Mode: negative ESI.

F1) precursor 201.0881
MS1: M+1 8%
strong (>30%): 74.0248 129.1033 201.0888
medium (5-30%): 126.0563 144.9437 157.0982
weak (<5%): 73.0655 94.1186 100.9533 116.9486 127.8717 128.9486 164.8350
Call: Likely formula C8H14N2O4 ([M-H]-, ion C8H13N2O4-). Class: Carboxylic acids and derivatives. Estimated probability 0.99. RT = 145 s CE 30.
Annotated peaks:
  m/z 74.0248 C2H4NO2-
  m/z 126.0563 C6H8NO2-
  m/z 129.1033 C6H13N2O-
  m/z 157.0982 C7H13N2O2-
  m/z 201.0888 C8H13N2O4- precursor
Ranked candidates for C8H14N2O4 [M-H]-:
  2-[[(2S)-2-formamido-3-methylbutanoyl]amino]acetic acid, CC(C)C(NC=O)C(=O)NCC(=O)O: 36%
  other: 64%

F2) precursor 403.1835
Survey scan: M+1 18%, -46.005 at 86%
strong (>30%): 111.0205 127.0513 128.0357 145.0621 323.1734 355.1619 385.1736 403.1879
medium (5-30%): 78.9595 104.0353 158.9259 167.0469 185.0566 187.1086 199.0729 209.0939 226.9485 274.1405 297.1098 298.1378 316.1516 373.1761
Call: Composition C16H27N4O8-; not identified further. Estimated probability 1.00. RT = 147 s CE 30.
Annotated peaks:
  m/z 104.0353 C3H6NO3-
  m/z 111.0205 C4H3N2O2-
  m/z 127.0513 C5H7N2O2-
  m/z 128.0357 C5H6NO3-
  m/z 145.0621 C5H9N2O3-
  m/z 167.0469 C7H7N2O3-
  m/z 185.0566 C7H9N2O4-
  m/z 187.1086 C8H15N2O3-
  m/z 199.0729 C8H11N2O4-
  m/z 209.0939 C10H13N2O3-
  m/z 274.1405 C11H20N3O5-
  m/z 297.1098 C13H17N2O6-
  m/z 316.1516 C13H22N3O6-
  m/z 323.1734 C15H23N4O4-
  m/z 355.1619 C15H23N4O6-
  m/z 385.1736 C16H25N4O7-
  m/z 403.1879 C16H27N4O8- precursor

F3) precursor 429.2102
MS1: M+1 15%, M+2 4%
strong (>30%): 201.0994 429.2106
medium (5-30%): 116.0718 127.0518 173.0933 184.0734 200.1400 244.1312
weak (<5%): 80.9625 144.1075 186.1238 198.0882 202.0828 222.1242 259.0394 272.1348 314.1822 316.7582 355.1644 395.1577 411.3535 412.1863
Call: Likely formula C17H30N6O7 ([M-H]-, ion C17H29N6O7-). Estimated probability 0.94. RT = 145 s CE 30.
Annotated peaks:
  m/z 116.0718 C5H10NO2-
  m/z 127.0518 C5H7N2O2-
  m/z 173.0933 C7H13N2O3-
  m/z 184.0734 C7H10N3O3-
  m/z 198.0882 C8H12N3O3-
  m/z 200.1400 C9H18N3O2-
  m/z 201.0994 C7H13N4O3-
  m/z 202.0828 C7H12N3O4-
  m/z 222.1242 C11H16N3O2-
  m/z 244.1312 C10H18N3O4-
  m/z 429.2106 C17H29N6O7- precursor

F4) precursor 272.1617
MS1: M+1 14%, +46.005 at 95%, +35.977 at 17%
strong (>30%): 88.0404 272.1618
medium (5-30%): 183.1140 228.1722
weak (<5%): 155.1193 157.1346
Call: Composition C12H22N3O4-; not identified further. Estimated probability 1.00. RT = 145 s CE 30.
Annotated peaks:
  m/z 88.0404 C3H6NO2-
  m/z 183.1140 C9H15N2O2-
  m/z 228.1722 C11H22N3O2-
  m/z 272.1618 C12H22N3O4- precursor

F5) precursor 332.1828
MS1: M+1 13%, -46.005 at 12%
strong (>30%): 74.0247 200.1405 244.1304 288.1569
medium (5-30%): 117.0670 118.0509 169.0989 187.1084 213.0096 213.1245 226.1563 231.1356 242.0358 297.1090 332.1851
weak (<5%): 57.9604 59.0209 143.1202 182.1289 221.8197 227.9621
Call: Composition C14H26N3O6-; not identified further. Class: Polypeptides. Estimated probability 1.00. RT = 146 s CE 30.
Annotated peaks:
  m/z 74.0247 C2H4NO2-
  m/z 117.0670 C4H9N2O2-
  m/z 118.0509 C4H8NO3-
  m/z 169.0989 C8H13N2O2-
  m/z 187.1084 C8H15N2O3-
  m/z 200.1405 C9H18N3O2-
  m/z 213.1245 C10H17N2O3-
  m/z 226.1563 C11H20N3O2-
  m/z 231.1356 C10H19N2O4-
  m/z 244.1304 C10H18N3O4-
  m/z 288.1569 C12H22N3O5-
  m/z 332.1851 C14H26N3O6- precursor

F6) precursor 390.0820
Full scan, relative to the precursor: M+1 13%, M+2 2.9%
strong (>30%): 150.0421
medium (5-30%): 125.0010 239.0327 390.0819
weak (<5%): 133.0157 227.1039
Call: Likely formula C12H18N5O8P ([M-H]-, ion C12H17N5O8P-). Class: Purine nucleotides. Estimated probability 0.99. RT = 148 s CE 30.
Annotated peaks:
  m/z 125.0010 C2H6O4P-
  m/z 150.0421 C5H4N5O-
  m/z 239.0327 C7H12O7P-
  m/z 390.0819 C12H17N5O8P- precursor
Ranked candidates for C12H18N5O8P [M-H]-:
  CCOP(=O)(O)OC1C(CO)OC(n2cnc3c(=O)[nH]c(N)nc32)C1O: 15%
  other: 85%

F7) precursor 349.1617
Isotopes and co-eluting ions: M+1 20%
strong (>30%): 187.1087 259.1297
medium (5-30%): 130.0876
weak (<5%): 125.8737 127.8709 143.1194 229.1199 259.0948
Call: Composition C14H25N2O8-; not identified further. Class: Carboxylic acids and derivatives. Estimated probability 1.00. RT = 145 s CE 30.
Annotated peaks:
  m/z 130.0876 C6H12NO2-
  m/z 187.1087 C8H15N2O3-
  m/z 229.1199 C10H17N2O4-
  m/z 259.1297 C11H19N2O5-

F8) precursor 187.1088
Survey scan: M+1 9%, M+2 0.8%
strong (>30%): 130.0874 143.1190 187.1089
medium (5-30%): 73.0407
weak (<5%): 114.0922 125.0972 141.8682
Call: [M-H]- of Gly-Leu (C8H16N2O3); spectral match. CC(C)CC(NC(=O)CN)C(=O)O Ambiguous: Gly-Ile (CCC(C)C(NC(=O)CN)C(=O)O) fits too. Compound class: Organic acids and derivatives / Carboxylic acids and derivatives. Co-elutes with F2, which gives this ion as a fragment: possibly formed in the source. RT = 145 s CE 30.
Annotated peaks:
  m/z 73.0407 C2H5N2O-
  m/z 114.0922 C6H12NO-
  m/z 130.0874 C6H12NO2-
  m/z 143.1190 C7H15N2O-
  m/z 187.1089 C8H15N2O3- precursor

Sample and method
Species: Lacticaseibacillus casei
Mass spectrometer: Thermo Orbitrap Exploris 120
This injection: medium: MRS; treatment: hydrogen peroxide oxidative stress; method: negative ion mode, reversed phase; dose: 1.5 mM; material: bacterial cells; time: 2 hours; genotype: evolved strain
Project: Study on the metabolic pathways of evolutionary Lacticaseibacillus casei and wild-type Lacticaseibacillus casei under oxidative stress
